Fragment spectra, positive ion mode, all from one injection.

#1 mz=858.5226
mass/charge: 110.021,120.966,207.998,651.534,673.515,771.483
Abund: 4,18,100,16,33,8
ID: Likely formula C46H78NO10P ([M+Na]+, ion C46H78NNaO10P+). Elutes at 309 s.

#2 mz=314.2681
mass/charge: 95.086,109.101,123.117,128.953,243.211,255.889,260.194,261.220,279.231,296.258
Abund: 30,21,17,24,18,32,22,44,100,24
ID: The ion is C18H36NO3+. Elutes at 517 s.

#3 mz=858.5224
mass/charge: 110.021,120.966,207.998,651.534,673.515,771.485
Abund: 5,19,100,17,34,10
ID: Likely formula C46H78NO10P ([M+Na]+, ion C46H78NNaO10P+). Elutes at 433 s.

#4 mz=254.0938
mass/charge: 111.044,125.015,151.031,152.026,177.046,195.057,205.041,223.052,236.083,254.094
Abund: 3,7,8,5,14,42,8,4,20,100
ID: Main product ions: 236.083 C13H15ClNO+, 205.041 C12H10ClO+, 195.057 C11H12ClO+, 177.046 C11H10Cl+, 151.031 C9H8Cl+, 125.015 C7H6Cl+. Likely formula C13H16ClNO2 ([M+H]+, ion C13H17ClNO2+). Elutes at 251 s.
Candidates for C13H16ClNO2 [M+H]+, with the chance of each: Cyclohexanone, 2-(2-chlorophenyl)-6-hydroxy-2-(methylamino), CNC1(c2ccccc2Cl)CCCC(O)C1=O: 0.38; CNC1(c2ccccc2Cl)CCC(O)CC1=O: 0.11; 4-Hydroxyketamine, CNC1(c2ccccc2Cl)CC(O)CCC1=O: 0.06; something else: 0.45

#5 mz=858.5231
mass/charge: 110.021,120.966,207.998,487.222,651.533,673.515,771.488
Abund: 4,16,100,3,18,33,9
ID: Likely formula C46H78NO10P ([M+Na]+, ion C46H78NNaO10P+). Elutes at 373 s.

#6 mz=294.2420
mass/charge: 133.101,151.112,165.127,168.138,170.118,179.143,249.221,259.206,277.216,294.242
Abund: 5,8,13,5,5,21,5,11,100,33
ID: Fragments: 277.216 C18H29O2+, 179.143 C12H19O+, 165.127 C11H17O+. The ion is C18H32NO2+. Elutes at 454 s.

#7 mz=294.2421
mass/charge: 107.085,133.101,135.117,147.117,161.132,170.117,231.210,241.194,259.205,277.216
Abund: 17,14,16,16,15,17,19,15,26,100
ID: The ion is C18H32NO2+. Elutes at 323 s.

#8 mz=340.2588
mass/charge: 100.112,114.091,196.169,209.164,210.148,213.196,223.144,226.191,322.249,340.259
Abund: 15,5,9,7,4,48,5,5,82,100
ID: Fragment formulas: 322.249 C18H32N3O2+, 213.196 C12H25N2O+. Likely formula C18H33N3O3 ([M+H]+, ion C18H34N3O3+). Elutes at 239 s.
Candidates for C18H33N3O3 [M+H]+, with the chance of each: O=C1CCCCCNC(=O)CCCCC(=O)NCCCCCCN1 (in silico): 0.17; O=C1CCCCCNC(=O)CCCCCNC(=O)CCCCCN1: 0.12; something else: 0.71

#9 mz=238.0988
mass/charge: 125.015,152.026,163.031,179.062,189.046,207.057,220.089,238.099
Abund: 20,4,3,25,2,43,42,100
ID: Putatively Ketamine (C13H16ClNO, [M+H]+): c1(Cl)ccccc1C1(NC)CCCCC1=O No standard was run, so an isomer is possible. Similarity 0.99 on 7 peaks. Elutes at 438 s.

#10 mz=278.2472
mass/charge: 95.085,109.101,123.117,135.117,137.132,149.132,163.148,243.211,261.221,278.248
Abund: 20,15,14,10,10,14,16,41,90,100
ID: The ion is C18H32NO+. Elutes at 555 s.

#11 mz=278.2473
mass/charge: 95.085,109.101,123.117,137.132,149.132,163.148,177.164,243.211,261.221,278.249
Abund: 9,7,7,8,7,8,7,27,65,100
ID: Fragment formulas: 261.221 C18H29O+, 243.211 C18H27+. The ion is C18H32NO+. Elutes at 484 s.

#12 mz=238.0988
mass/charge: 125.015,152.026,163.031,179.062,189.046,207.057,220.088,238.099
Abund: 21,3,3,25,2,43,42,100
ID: [M+H]+ of Ketamine (C13H16ClNO); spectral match. CNC1(c2ccccc2Cl)CCCCC1=O Regioisomers cannot be ruled out by MS2. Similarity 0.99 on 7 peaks. Elutes at 503 s.

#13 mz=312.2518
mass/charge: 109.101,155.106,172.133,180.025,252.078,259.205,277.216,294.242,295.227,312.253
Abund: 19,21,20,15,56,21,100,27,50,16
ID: The ion is C18H34NO3+. Elutes at 409 s.

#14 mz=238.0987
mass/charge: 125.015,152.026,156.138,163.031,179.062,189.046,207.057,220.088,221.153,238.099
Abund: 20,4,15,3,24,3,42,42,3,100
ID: Fragment formulas: 220.088 C13H15ClN+, 207.057 C12H12ClO+, 179.062 C11H12Cl+. [M+H]+ of C13H16ClNO: Ketamine, CNC1(c2ccccc2Cl)CCCCC1=O, or an isomer much like it. Class: Benzene and substituted derivatives. Elutes at 316 s.
Candidates for C13H16ClNO [M+H]+, with the chance of each: Ketamine, CNC1(c2ccccc2Cl)CCCCC1=O: 0.46; something else: 0.54

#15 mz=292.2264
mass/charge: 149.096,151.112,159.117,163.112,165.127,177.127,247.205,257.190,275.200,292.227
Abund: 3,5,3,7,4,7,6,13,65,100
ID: Fragments: 275.200 C18H27O2+, 257.190 C18H25O+, 163.112 C11H15O+. The ion is C18H30NO2+. Elutes at 457 s.

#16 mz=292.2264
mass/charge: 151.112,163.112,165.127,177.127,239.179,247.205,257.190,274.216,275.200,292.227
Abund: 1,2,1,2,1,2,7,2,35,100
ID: The ion is C18H30NO2+. Elutes at 519 s.

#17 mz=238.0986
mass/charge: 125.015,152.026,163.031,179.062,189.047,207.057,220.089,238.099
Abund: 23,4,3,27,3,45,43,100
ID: Neutral formula C13H16ClNO ([M+H]+); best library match Ketamine, SMILES CNC1(c2ccccc2Cl)CCCCC1=O. Isomers are not excluded. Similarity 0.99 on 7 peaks. Elutes at 377 s.

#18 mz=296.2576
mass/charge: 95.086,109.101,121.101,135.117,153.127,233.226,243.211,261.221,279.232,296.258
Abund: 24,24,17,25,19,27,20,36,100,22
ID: The ion is C18H34NO2+. Elutes at 411 s.

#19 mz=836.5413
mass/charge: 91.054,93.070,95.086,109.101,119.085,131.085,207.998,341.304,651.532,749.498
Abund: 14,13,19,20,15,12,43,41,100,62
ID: Lipid: PS 40:6 (C46H78NO10P, [M+H]+). Sum composition; the individual chains are not resolved. Elutes at 504 s.

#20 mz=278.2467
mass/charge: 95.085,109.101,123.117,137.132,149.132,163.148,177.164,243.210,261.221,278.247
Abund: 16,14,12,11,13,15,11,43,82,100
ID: The ion is C18H32NO+. Elutes at 406 s.

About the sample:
Species: Mus musculus
Acquired on: LTQ Orbitrap Velos
Study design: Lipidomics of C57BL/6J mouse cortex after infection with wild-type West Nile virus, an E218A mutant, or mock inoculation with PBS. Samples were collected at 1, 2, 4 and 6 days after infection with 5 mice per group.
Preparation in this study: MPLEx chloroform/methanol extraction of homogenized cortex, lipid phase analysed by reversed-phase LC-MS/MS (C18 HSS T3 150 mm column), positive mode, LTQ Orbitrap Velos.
Time: 1 days
Method: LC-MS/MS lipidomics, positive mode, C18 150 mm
Extract: MPLEx chloroform/methanol, lipid phase
Strain: C57BL/6J
Treatment: mock (PBS)
Material: brain cortex
Study: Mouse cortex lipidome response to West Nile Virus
